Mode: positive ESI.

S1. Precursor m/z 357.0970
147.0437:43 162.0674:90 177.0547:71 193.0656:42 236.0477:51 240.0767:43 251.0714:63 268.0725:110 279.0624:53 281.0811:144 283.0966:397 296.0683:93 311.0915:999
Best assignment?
Ion formula C19H17O7+; adduct and structure open. Retention 5.5 min.
Annotated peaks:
  311.0915 = C18H15O5+
  283.0966 = C17H15O4+
  281.0811 = C17H13O4+
  268.0725 = C16H12O4+•
  177.0547 = C10H9O3+
  147.0437 = C9H7O2+

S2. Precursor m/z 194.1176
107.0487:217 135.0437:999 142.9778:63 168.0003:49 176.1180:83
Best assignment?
Ion formula C11H16NO2+; adduct and structure open. Retention 5.5 min.
Annotated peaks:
  135.0437 = C8H7O2+
  107.0487 = C7H7O+

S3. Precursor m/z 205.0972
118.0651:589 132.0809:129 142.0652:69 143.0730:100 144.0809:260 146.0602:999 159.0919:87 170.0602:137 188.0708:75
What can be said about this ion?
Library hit: Tryptophan; C11H12N2O2; [M+H]+; NC(Cc1c[nH]c2ccccc12)C(=O)O. No standard was run, so an isomer is possible. Retention 5.5 min.
Annotated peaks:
  188.0708 = C11H10NO2+
  170.0602 = C11H8NO+
  159.0919 = C10H11N2+ tryptophan immonium
  146.0602 = C9H8NO+
  144.0809 = C10H10N+
  143.0730 = C10H9N+•
  142.0652 = C10H8N+
  132.0809 = C9H10N+
  118.0651 = C8H8N+

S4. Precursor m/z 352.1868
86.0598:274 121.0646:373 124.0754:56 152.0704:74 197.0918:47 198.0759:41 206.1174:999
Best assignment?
Ion C17H26N3O5+, likely [M+H]+ of C17H25N3O5; structure open. Class: Carboxylic acids and derivatives. Retention 5.5 min.
Annotated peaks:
  206.1174 = C12H16NO2+
  198.0759 = C9H12NO4+
  197.0918 = C9H13N2O3+
  152.0704 = C8H10NO2+
  124.0754 = C7H10NO+
  121.0646 = C8H9O+
  86.0598 = C4H8NO+
Candidates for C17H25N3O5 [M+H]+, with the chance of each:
  NC(CCC(=O)NCCCC(=O)NCCc1ccc(O)cc1)C(=O)O (in silico) (0.22)
  other (0.78)

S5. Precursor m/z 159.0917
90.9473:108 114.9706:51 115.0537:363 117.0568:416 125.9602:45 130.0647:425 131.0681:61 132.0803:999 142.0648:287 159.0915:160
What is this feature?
Ion C10H11N2+, likely [M+H]+ of C10H10N2; structure open. Class: Indoles and derivatives. Retention 5.6 min.
Annotated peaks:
  159.0915 = C10H11N2+ precursor
  142.0648 = C10H8N+
  132.0803 = C9H10N+
  130.0647 = C9H8N+
  117.0568 = C8H7N+•
  115.0537 = C9H7+
Candidates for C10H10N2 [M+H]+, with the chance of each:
  1,2,3,4-tetrahydropyrrolo[2,3-b]indole, c1ccc2c3c([nH]c2c1)NCC3 (0.39)
  3-(aziridin-2-yl)-1H-indole, c1ccc2c(C3CN3)c[nH]c2c1 (0.10)
  2-(1H-indol-3-yl)ethanimine, N=CCc1c[nH]c2ccccc12 (0.06)
  other (0.45)

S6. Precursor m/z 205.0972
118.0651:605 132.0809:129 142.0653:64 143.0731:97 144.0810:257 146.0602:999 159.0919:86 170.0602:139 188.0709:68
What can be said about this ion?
Putatively Tryptophan (C11H12N2O2, [M+H]+): NC(Cc1c[nH]c2ccccc12)C(=O)O Stereochemistry is not determined. Retention 5.6 min.
Annotated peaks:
  188.0709 = C11H10NO2+
  170.0602 = C11H8NO+
  159.0919 = C10H11N2+ tryptophan immonium
  146.0602 = C9H8NO+
  144.0810 = C10H10N+
  142.0653 = C10H8N+
  132.0809 = C9H10N+
  118.0651 = C8H8N+

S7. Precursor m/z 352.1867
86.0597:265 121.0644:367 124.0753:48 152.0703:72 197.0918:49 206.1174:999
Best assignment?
Ion C17H26N3O5+, likely [M+H]+ of C17H25N3O5; structure open. Class: Carboxylic acids and derivatives. Retention 5.6 min.
Annotated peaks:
  206.1174 = C12H16NO2+
  197.0918 = C9H13N2O3+
  152.0703 = C8H10NO2+
  124.0753 = C7H10NO+
  121.0644 = C8H9O+
  86.0597 = C4H8NO+
Candidates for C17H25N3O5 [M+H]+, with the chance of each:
  NC(CCC(=O)NCCCC(=O)NCCc1ccc(O)cc1)C(=O)O (in silico) (0.22)
  other (0.78)

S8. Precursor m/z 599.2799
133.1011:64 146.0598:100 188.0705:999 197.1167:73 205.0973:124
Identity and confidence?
Unknown. Retention 5.6 min.

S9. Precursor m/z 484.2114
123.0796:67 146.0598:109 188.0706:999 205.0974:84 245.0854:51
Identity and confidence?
No confident match or formula. Retention 5.6 min.

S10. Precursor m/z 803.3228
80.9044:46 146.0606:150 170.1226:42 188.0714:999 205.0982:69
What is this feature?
No confident match or formula. Retention 5.7 min.

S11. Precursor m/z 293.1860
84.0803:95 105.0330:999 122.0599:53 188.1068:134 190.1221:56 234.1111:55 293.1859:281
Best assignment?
Ion C16H25N2O3+, likely [M]+ of C16H25N2O3; structure open. Retention 5.7 min.
Annotated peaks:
  293.1859 = C16H25N2O3+ precursor
  234.1111 = C13H16NO3+
  190.1221 = C12H16NO+
  188.1068 = C12H14NO+
  122.0599 = C7H8NO+
  105.0330 = C7H5O+
  84.0803 = C5H10N+
Candidates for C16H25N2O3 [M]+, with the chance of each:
  C[N+](C)(C)CCCCC(NC(=O)c1ccccc1)C(=O)O (in silico) (0.15)
  other (0.85)

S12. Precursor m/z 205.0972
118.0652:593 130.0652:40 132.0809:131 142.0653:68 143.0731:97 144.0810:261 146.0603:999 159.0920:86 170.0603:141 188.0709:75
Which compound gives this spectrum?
[M+H]+, C11H12N2O2, NC(Cc1c[nH]c2ccccc12)C(=O)O, Tryptophan [level 2]. Retention 5.7 min.
Annotated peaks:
  188.0709 = C11H10NO2+
  170.0603 = C11H8NO+
  159.0920 = C10H11N2+ tryptophan immonium
  146.0603 = C9H8NO+
  144.0810 = C10H10N+
  142.0653 = C10H8N+
  132.0809 = C9H10N+
  130.0652 = C9H8N+ indolylmethyl (quinolinium)
  118.0652 = C8H8N+

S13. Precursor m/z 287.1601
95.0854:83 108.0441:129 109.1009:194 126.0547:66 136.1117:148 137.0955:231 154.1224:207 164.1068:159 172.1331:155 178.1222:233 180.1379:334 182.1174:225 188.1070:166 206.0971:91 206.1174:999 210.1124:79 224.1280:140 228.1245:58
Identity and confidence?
Ion C13H23N2O5+, likely [M+H]+ of C13H22N2O5; structure open. Retention 5.8 min.
Annotated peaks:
  224.1280 = C12H18NO3+
  210.1124 = C11H16NO3+
  206.1174 = C12H16NO2+
  188.1070 = C12H14NO+
  182.1174 = C10H16NO2+
  180.1379 = C11H18NO+
  178.1222 = C11H16NO+
  172.1331 = C9H18NO2+
  164.1068 = C10H14NO+
  154.1224 = C9H16NO+
  137.0955 = C9H13O+
  136.1117 = C9H14N+
  126.0547 = C6H8NO2+
  109.1009 = C8H13+
  108.0441 = C6H6NO+
  95.0854 = C7H11+

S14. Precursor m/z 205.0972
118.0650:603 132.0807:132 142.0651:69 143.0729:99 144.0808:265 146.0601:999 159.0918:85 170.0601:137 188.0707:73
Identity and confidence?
Neutral formula C11H12N2O2 ([M+H]+); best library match Tryptophan, SMILES NC(Cc1c[nH]c2ccccc12)C(=O)O. Retention 5.8 min.
Annotated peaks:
  188.0707 = C11H10NO2+
  170.0601 = C11H8NO+
  159.0918 = C10H11N2+ tryptophan immonium
  146.0601 = C9H8NO+
  144.0808 = C10H10N+
  142.0651 = C10H8N+
  132.0807 = C9H10N+
  118.0650 = C8H8N+

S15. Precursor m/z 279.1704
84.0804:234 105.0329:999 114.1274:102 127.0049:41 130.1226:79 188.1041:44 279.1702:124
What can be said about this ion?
Ion formula C15H23N2O3+; adduct and structure open. Retention 5.8 min.
Annotated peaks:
  279.1702 = C15H23N2O3+ precursor
  130.1226 = C7H16NO+
  114.1274 = C7H16N+
  105.0329 = C7H5O+
  84.0804 = C5H10N+
Candidates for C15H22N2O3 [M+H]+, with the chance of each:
  ethyl (2S)-6-amino-2-benzamidohexanoate, CCOC(=O)C(CCCCN)NC(=O)c1ccccc1 (0.07)
  CN(C)CCCCC(NC(=O)c1ccccc1)C(=O)O (in silico) (0.06)
  other (0.87)

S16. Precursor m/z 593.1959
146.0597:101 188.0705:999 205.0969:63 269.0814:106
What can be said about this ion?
Unknown. Retention 5.8 min.

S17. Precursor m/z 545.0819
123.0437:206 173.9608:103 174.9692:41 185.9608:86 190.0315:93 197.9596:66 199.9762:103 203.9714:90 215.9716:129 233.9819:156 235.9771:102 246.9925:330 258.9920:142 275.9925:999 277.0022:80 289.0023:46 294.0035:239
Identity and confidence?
Unassigned. Retention 5.8 min.

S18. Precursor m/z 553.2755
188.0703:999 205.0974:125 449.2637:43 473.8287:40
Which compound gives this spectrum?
Not annotated. Retention 5.8 min.

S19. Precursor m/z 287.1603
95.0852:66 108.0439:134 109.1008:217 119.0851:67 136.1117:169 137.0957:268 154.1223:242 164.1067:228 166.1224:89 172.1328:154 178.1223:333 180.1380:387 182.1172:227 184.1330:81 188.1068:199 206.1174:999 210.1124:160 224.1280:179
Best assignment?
Ion C13H23N2O5+, likely [M+H]+ of C13H22N2O5; structure open. Retention 5.8 min.
Annotated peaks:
  224.1280 = C12H18NO3+
  210.1124 = C11H16NO3+
  206.1174 = C12H16NO2+
  188.1068 = C12H14NO+
  184.1330 = C10H18NO2+
  182.1172 = C10H16NO2+
  180.1380 = C11H18NO+
  178.1223 = C11H16NO+
  172.1328 = C9H18NO2+
  166.1224 = C10H16NO+
  164.1067 = C10H14NO+
  154.1223 = C9H16NO+
  137.0957 = C9H13O+
  136.1117 = C9H14N+
  119.0851 = C9H11+
  109.1008 = C8H13+
  108.0439 = C6H6NO+
  95.0852 = C7H11+

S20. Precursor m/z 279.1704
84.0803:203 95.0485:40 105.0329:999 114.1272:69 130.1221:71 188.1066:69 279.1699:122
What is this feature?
Ion formula C15H23N2O3+; adduct and structure open. Retention 5.8 min.
Annotated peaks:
  279.1699 = C15H23N2O3+ precursor
  188.1066 = C12H14NO+
  130.1221 = C7H16NO+
  114.1272 = C7H16N+
  105.0329 = C7H5O+
  95.0485 = C6H7O+
  84.0803 = C5H10N+
Candidates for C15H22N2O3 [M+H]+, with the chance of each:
  ethyl (2S)-6-amino-2-benzamidohexanoate, CCOC(=O)C(CCCCN)NC(=O)c1ccccc1 (0.07)
  CN(C)CCCCC(NC(=O)c1ccccc1)C(=O)O (in silico) (0.06)
  other (0.87)

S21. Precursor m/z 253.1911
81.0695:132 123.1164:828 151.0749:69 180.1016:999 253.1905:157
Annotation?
Ion C14H25N2O2+, likely [M+H]+ of C14H24N2O2; structure open. Retention 5.8 min.
Annotated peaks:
  253.1905 = C14H25N2O2+ precursor
  180.1016 = C10H14NO2+
  151.0749 = C9H11O2+
  123.1164 = C9H15+
  81.0695 = C6H9+
Candidates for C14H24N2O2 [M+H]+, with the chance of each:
  CC1CC(=O)N(C2CC(C)(C)NC(C)(C)C2)C1=O (0.34)
  1-(2,2,6,6-tetramethylpiperidin-4-yl)piperidine-2,6-dione, CC1(C)CC(N2C(=O)CCCC2=O)CC(C)(C)N1 (0.15)
  other (0.51)

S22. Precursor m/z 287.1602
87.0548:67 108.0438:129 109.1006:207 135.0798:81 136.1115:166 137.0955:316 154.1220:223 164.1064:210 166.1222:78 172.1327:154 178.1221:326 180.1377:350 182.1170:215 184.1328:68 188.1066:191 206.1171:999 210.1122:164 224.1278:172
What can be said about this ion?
Ion C13H23N2O5+, likely [M+H]+ of C13H22N2O5; structure open. Retention 5.9 min.
Annotated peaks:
  224.1278 = C12H18NO3+
  210.1122 = C11H16NO3+
  206.1171 = C12H16NO2+
  188.1066 = C12H14NO+
  184.1328 = C10H18NO2+
  182.1170 = C10H16NO2+
  180.1377 = C11H18NO+
  178.1221 = C11H16NO+
  172.1327 = C9H18NO2+
  166.1222 = C10H16NO+
  164.1064 = C10H14NO+
  154.1220 = C9H16NO+
  137.0955 = C9H13O+
  136.1115 = C9H14N+
  135.0798 = C9H11O+
  109.1006 = C8H13+
  108.0438 = C6H6NO+
  87.0548 = C3H7N2O+

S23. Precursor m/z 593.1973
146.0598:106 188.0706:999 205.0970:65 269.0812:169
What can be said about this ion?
Not annotated. Retention 5.9 min.

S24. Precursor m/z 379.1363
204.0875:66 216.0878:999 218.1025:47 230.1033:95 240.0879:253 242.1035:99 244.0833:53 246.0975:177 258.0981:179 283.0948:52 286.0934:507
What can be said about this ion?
Ion C15H19N6O6+, likely [M+H]+ of C15H18N6O6; structure open. Retention 5.9 min.
Annotated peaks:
  286.0934 = C13H12N5O3+
  258.0981 = C12H12N5O2+
  242.1035 = C12H12N5O+
  240.0879 = C12H10N5O+
  230.1033 = C11H12N5O+
  216.0878 = C10H10N5O+
  204.0875 = C9H10N5O+
Candidates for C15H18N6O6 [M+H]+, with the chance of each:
  COC(=O)NC(C(=O)O)C(O)Cc1c(C)nc2n(C)c3nc[nH]c3c(=O)n12 (in silico) (0.22)
  other (0.78)

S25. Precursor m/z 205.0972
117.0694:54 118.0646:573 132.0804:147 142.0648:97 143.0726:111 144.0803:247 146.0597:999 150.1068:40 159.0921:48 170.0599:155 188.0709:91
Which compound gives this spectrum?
C11H12N2O2, seen as [M+H]+. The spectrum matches Tryptophan, C(N)(Cc1c[nH]c2ccccc12)C(=O)O (MSI level 2). Retention 6.0 min.
Annotated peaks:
  188.0709 = C11H10NO2+
  170.0599 = C11H8NO+
  159.0921 = C10H11N2+ tryptophan immonium
  146.0597 = C9H8NO+
  144.0803 = C10H10N+
  143.0726 = C10H9N+•
  142.0648 = C10H8N+
  132.0804 = C9H10N+
  118.0646 = C8H8N+

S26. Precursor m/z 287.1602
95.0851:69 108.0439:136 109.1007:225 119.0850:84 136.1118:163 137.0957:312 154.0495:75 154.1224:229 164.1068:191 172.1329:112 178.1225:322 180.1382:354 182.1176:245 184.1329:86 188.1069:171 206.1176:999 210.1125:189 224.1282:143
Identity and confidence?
Ion C13H23N2O5+, likely [M+H]+ of C13H22N2O5; structure open. Retention 6.0 min.
Annotated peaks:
  224.1282 = C12H18NO3+
  210.1125 = C11H16NO3+
  206.1176 = C12H16NO2+
  188.1069 = C12H14NO+
  184.1329 = C10H18NO2+
  182.1176 = C10H16NO2+
  180.1382 = C11H18NO+
  178.1225 = C11H16NO+
  172.1329 = C9H18NO2+
  164.1068 = C10H14NO+
  154.1224 = C9H16NO+
  154.0495 = C7H8NO3+
  137.0957 = C9H13O+
  136.1118 = C9H14N+
  119.0850 = C9H11+
  109.1007 = C8H13+
  108.0439 = C6H6NO+
  95.0851 = C7H11+

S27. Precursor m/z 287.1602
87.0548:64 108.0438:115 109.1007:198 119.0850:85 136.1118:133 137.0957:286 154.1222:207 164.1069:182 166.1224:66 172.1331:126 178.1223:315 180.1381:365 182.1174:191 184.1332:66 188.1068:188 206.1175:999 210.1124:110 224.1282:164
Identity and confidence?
Ion C13H23N2O5+, likely [M+H]+ of C13H22N2O5; structure open. Retention 6.0 min.
Annotated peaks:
  224.1282 = C12H18NO3+
  210.1124 = C11H16NO3+
  206.1175 = C12H16NO2+
  188.1068 = C12H14NO+
  184.1332 = C10H18NO2+
  182.1174 = C10H16NO2+
  180.1381 = C11H18NO+
  178.1223 = C11H16NO+
  172.1331 = C9H18NO2+
  166.1224 = C10H16NO+
  164.1069 = C10H14NO+
  154.1222 = C9H16NO+
  137.0957 = C9H13O+
  136.1118 = C9H14N+
  119.0850 = C9H11+
  109.1007 = C8H13+
  108.0438 = C6H6NO+
  87.0548 = C3H7N2O+

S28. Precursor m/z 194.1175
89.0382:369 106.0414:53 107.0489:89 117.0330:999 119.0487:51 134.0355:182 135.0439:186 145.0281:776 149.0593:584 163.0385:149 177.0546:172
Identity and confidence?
Ion formula C11H16NO2+; adduct and structure open. Retention 6.2 min.
Annotated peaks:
  149.0593 = C9H9O2+
  135.0439 = C8H7O2+
  134.0355 = C8H6O2+•
  119.0487 = C8H7O+
  117.0330 = C8H5O+
  107.0489 = C7H7O+
  89.0382 = C7H5+

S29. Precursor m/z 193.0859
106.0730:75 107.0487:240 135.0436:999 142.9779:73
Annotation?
Ion C11H13O3+, likely [M+H]+ of C11H12O3; structure open. Retention 6.5 min.
Annotated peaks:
  135.0436 = C8H7O2+
  107.0487 = C7H7O+
Candidates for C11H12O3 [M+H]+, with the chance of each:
  Piperonyl acetone, CC(=O)CCc1ccc2c(c1)OCO2 (0.34)
  Helional, CC(C=O)Cc1ccc2c(c1)OCO2 (0.07)
  other (0.59)

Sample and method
Source: Sorghum bicolor
Acquired on: Orbitrap Fusion
Study design: Sorghum root metabolomics in response to colonization by arbuscular mycorrhizal fungi. Two sorghum accessions were inoculated with different mycorrhizal species or a mixture, and compared with non-inoculated roots.
This injection: method: HSS T3 reversed-phase LC, positive ESI, Orbitrap Fusion; strain: accession PI29; material: root
Data set: Sorghum Root Metabolomics
